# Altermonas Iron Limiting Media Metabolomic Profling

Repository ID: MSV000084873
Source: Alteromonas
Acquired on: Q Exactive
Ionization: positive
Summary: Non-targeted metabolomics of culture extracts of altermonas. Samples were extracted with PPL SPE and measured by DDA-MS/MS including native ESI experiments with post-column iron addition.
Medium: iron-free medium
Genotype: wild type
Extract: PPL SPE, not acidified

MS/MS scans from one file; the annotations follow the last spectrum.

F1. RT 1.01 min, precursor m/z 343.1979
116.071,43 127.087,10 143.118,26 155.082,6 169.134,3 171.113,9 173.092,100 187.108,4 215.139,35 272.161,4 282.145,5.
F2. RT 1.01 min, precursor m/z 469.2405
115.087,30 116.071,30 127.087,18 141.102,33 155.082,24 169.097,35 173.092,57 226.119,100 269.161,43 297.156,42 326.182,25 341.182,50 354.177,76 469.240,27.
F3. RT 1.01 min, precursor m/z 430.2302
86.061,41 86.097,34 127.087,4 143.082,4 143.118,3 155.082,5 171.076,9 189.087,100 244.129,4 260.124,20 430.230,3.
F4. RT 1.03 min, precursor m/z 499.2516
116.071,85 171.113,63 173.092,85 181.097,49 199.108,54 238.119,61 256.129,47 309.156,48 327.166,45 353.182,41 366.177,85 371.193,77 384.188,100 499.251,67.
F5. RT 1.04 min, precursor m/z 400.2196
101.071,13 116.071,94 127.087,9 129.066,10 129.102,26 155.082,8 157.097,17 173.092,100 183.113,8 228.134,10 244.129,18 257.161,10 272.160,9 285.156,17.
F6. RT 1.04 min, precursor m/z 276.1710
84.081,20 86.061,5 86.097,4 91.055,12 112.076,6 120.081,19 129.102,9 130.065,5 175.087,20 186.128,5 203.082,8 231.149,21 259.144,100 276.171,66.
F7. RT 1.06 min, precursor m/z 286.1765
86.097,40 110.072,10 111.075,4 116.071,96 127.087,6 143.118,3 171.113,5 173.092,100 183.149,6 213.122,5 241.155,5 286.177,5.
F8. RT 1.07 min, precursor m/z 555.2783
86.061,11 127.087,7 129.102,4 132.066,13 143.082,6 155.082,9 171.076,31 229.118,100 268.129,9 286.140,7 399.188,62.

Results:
F1 (343.1979): C15H27N4O5+; most likely C15H26N4O5 as [M+H]+. No structure assigned.
Chance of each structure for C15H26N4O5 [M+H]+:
- CC(N)C(=O)NCC(=O)N1CCCC1C(=O)NC(C(=O)O)C(C)C (in silico): 0.16
- other: 0.84
Assigned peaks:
- 282.145 C13H20N3O4+ loss of C2H7NO
- 272.161 C12H22N3O4+ loss of C3H5NO
- 215.139 C10H19N2O3+
- 187.108 C8H15N2O3+
- 173.092 C7H13N2O3+
- 171.113 C8H15N2O2+
- 155.082 C7H11N2O2+
- 143.118 C7H15N2O+
- 127.087 C6H11N2O+
- 116.071 C5H10NO2+
F2 (469.2405): C20H33N6O7+; most likely C20H32N6O7 as [M+H]+. No structure assigned. Class: Polypeptides.
Chance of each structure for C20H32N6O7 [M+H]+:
- CC(N)C(=O)NCC(=O)N1CCCC1C(=O)NC(C)C(=O)NCC(=O)N1CCCC1C(=O)O (in silico): 0.21
- other: 0.79
Assigned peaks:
- 469.240 precursor
- 354.177 C15H24N5O5+
- 341.182 C15H25N4O5+
- 326.182 C14H24N5O4+
- 297.156 C13H21N4O4+
- 226.119 C10H16N3O3+
- 173.092 C7H13N2O3+
- 169.097 C8H13N2O2+
- 155.082 C7H11N2O2+
- 141.102 C7H13N2O+
- 127.087 C6H11N2O+
- 116.071 C5H10NO2+
- 115.087 C5H11N2O+
F3 (430.2302): C18H32N5O7+; most likely C18H31N5O7 as [M+H]+. No structure assigned. Class: Polypeptides.
Assigned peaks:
- 430.230 precursor
- 260.124 C10H18N3O5+
- 244.129 C10H18N3O4+
- 189.087 C7H13N2O4+
- 171.076 C7H11N2O3+
- 155.082 C7H11N2O2+
- 143.082 C6H11N2O2+
- 127.087 C6H11N2O+
- 86.097 C5H12N+
- 86.061 C4H8NO+
F4 (499.2516): C21H35N6O8+; most likely C21H34N6O8 as [M+H]+. No structure assigned. (p = 0.98).
Assigned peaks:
- 499.251 precursor
- 384.188 C16H26N5O6+
- 371.193 C16H27N4O6+
- 366.177 C16H24N5O5+
- 353.182 C16H25N4O5+
- 327.166 C14H23N4O5+
- 256.129 C11H18N3O4+
- 238.119 C11H16N3O3+
- 199.108 C9H15N2O3+
- 181.097 C9H13N2O2+
- 173.092 C7H13N2O3+
- 171.113 C8H15N2O2+
- 116.071 C5H10NO2+
F5 (400.2196): C17H30N5O6+; most likely C17H29N5O6 as [M+H]+. No structure assigned. Class: Polypeptides.
Assigned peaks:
- 285.156 C12H21N4O4+
- 272.160 C12H22N3O4+
- 257.161 C11H21N4O3+
- 244.129 C10H18N3O4+
- 228.134 C10H18N3O3+
- 183.113 C9H15N2O2+
- 173.092 C7H13N2O3+
- 157.097 C7H13N2O2+
- 155.082 C7H11N2O2+
- 129.102 C6H13N2O+
- 129.066 C5H9N2O2+
- 127.087 C6H11N2O+
- 116.071 C5H10NO2+
- 101.071 C4H9N2O+
F6 (276.1710): Composition C15H22N3O2+; not identified further. Class: Carboxylic acids and derivatives. (p = 1.00).
Chance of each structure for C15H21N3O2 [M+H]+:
- 3-(4-aminobutyl)-6-benzylpiperazine-2,5-dione, NCCCCC1NC(=O)C(Cc2ccccc2)NC1=O: 0.41
- other: 0.59
Assigned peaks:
- 276.171 precursor
- 259.144 C15H19N2O2+ loss of NH3
- 231.149 C14H19N2O+ loss of CH3NO
- 203.082 C11H11N2O2+ loss of C4H11N
- 186.128 C13H16N+ loss of C2H6N2O2
- 175.087 C10H11N2O+
- 130.065 C9H8N+
- 129.102 C6H13N2O+
- 120.081 C8H10N+
- 112.076 C6H10NO+
- 91.055 C7H7+
- 86.061 C4H8NO+
- 84.081 C5H10N+
F7 (286.1765): Composition C13H24N3O4+; not identified further. Possibly formed in the source.
Assigned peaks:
- 286.177 precursor
- 241.155 C12H21N2O3+ loss of CH3NO
- 183.149 C10H19N2O+
- 173.092 C7H13N2O3+
- 171.113 C8H15N2O2+
- 127.087 C6H11N2O+
- 116.071 C5H10NO2+
- 110.072 C5H8N3+
- 86.097 C5H12N+
F8 (555.2783): C24H39N6O9+; most likely C24H38N6O9 as [M+H]+. No structure assigned.
Chance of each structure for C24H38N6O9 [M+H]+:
- CC(C)C(NC(=O)CN)C(=O)N1CC(O)CC1C(=O)NCC(=O)N1CCCC1C(=O)N1CC(O)CC1C(=O)O (in silico): 0.13
- other: 0.87
Assigned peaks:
- 399.188 C17H27N4O7+
- 286.140 C12H20N3O5+
- 268.129 C12H18N3O4+
- 229.118 C10H17N2O4+
- 171.076 C7H11N2O3+
- 155.082 C7H11N2O2+
- 143.082 C6H11N2O2+
- 132.066 C5H10NO3+
- 129.102 C6H13N2O+
- 127.087 C6H11N2O+
- 86.061 C4H8NO+
